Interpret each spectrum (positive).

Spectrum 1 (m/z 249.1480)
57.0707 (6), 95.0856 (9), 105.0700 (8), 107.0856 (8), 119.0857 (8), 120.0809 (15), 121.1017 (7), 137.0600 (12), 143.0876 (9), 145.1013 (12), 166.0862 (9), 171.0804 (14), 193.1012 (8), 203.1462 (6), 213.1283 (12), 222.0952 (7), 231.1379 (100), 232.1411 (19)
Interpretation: Tentative: parthenolide (C15H20O3, [M+H]+), C=C1C(=O)OC2C1CCC(C)=CCCC1(C)OC21, or a close isomer. Elutes at 209 s.
Peaks: 95.0856 C7H11+ (C8H10O3 lost) | 105.0700 C8H9+ (C7H12O3 lost) | 107.0856 C8H11+ (C7H10O3 lost) | 119.0857 C9H11+ (C6H10O3 lost) | 121.1017 C9H13+ (C6H8O3 lost) | 137.0600 C8H9O2+ (C7H12O lost) | 145.1013 C11H13+ (C4H8O3 lost) | 171.0804 C12H11O+ (C3H10O2 lost) | 213.1283 C15H17O+ (2 H2O lost) | 231.1379 C15H19O2+ (H2O lost)

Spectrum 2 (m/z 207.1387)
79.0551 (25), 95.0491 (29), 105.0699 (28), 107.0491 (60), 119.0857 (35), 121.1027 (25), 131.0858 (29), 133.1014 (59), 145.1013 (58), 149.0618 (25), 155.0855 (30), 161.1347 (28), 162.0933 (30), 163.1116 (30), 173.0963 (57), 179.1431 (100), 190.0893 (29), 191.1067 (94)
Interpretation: The ion is C13H19O2+. Elutes at 164 s.
Peaks: 79.0551 C6H7+ (C7H12O2 lost) | 95.0491 C6H7O+ (C7H12O lost) | 105.0699 C8H9+ (C5H10O2 lost) | 107.0491 C7H7O+ (C6H12O lost) | 119.0857 C9H11+ (C4H8O2 lost) | 131.0858 C10H11+ (C3H8O2 lost) | 133.1014 C10H13+ (C3H6O2 lost) | 145.1013 C11H13+ (C2H6O2 lost) | 155.0855 C12H11+ (CH8O2 lost) | 163.1116 C11H15O+ (C2H4O lost) | 173.0963 C12H13O+ (CH6O lost) | 179.1431 C12H19O+ (CO lost) | 191.1067 C12H15O2+ (CH4 lost)

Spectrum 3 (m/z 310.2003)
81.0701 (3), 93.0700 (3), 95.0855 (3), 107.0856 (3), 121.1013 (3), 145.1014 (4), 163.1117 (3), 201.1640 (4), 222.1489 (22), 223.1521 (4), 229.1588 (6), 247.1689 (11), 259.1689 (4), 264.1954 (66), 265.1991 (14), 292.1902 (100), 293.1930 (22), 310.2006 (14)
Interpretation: The ion is C17H28NO4+. Elutes at 215 s.
Peaks: 201.1640 C15H21+ (C2H7NO4 lost) | 222.1489 C13H20NO2+ (C4H8O2 lost) | 229.1588 C16H21O+ (CH7NO3 lost) | 247.1689 C16H23O2+ (CH5NO2 lost) | 264.1954 C16H26NO2+ (CH2O2 lost) | 292.1902 C17H26NO3+ (H2O lost) | 310.2006 C17H28NO4+ precursor

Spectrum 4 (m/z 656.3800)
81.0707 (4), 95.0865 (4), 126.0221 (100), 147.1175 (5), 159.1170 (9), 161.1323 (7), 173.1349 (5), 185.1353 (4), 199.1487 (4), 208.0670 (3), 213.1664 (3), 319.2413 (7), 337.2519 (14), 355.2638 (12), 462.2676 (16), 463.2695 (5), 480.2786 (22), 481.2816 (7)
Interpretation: C34H58NO9S+; most likely C34H57NO9S as [M+H]+. No structure assigned. Elutes at 259 s.
Peaks: 126.0221 C2H8NO3S+ | 147.1175 C11H15+ | 159.1170 C12H15+ | 161.1323 C12H17+ | 173.1349 C10H21S+ | 199.1487 C15H19+ | 319.2413 C24H31+ | 337.2519 C24H33O+ | 355.2638 C24H35O2+ | 480.2786 C26H42NO5S+ (C8H16O4 lost)

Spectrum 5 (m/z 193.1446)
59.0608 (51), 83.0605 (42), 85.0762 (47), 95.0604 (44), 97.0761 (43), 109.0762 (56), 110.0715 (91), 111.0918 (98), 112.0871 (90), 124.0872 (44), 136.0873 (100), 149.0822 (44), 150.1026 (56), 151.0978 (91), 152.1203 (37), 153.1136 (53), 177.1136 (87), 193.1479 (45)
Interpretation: Precursor ion composition C10H17N4+; no structure assigned. Elutes at 461 s.
Peaks: 59.0608 C2H7N2+ (C8H10N2 lost) | 83.0605 C4H7N2+ (C6H10N2 lost) | 85.0762 C4H9N2+ (C6H8N2 lost) | 95.0604 C5H7N2+ (C5H10N2 lost) | 97.0761 C5H9N2+ (C5H8N2 lost) | 109.0762 C6H9N2+ (C4H8N2 lost) | 110.0715 C5H8N3+ (C5H9N lost) | 111.0918 C6H11N2+ (C4H6N2 lost) | 112.0871 C5H10N3+ (C5H7N lost) | 124.0872 C6H10N3+ (C4H7N lost) | 136.0873 C7H10N3+ (C3H7N lost) | 149.0822 C7H9N4+ (C3H8 lost) | 150.1026 C8H12N3+ (C2H5N lost) | 151.0978 C7H11N4+ (C3H6 lost) | 153.1136 C7H13N4+ (C3H4 lost)

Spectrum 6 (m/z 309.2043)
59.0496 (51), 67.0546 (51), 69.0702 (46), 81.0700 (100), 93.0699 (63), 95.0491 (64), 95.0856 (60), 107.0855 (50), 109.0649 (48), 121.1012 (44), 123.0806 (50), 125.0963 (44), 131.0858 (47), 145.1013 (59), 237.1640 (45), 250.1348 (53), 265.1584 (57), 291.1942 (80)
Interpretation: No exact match. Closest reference: FA 18:3;O2 ([M+H-H2O]+ 293.2111), shifted by +15.9949 (+O). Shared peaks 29, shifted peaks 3. That gives C18H29O4+. The link is tentative. Elutes at 177 s.
Peaks: 67.0546 C5H7+ | 69.0702 C5H9+ | 81.0700 C6H9+ | 93.0699 C7H9+ | 95.0491 C6H7O+ | 95.0856 C7H11+ | 107.0855 C8H11+ | 109.0649 C7H9O+ | 121.1012 C9H13+ (C9H16O4 lost) | 123.0806 C8H11O+ (C10H18O3 lost) | 125.0963 C8H13O+ (C10H16O3 lost) | 131.0858 C10H11+ (C8H18O4 lost) | 145.1013 C11H13+ (C7H16O4 lost) | 291.1942 C18H27O3+ (H2O lost)

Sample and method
Sample origin: Mus musculus
MS platform: Q-Exactive
Preparation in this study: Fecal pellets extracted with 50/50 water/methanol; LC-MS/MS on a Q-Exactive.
Genotype: LDLR knockout
Extract: 50/50 water/methanol
Time: collection 10
Treatment: intermittent hypoxia (IHH)
Dose: 8 weeks
Latitude and longitude as deposited: 32.84 N, 117.26 W
Material: feces
Medium: high-fat diet
Setting: In chamber
Cage: 2
Project: Mouse Fecal Metabolites
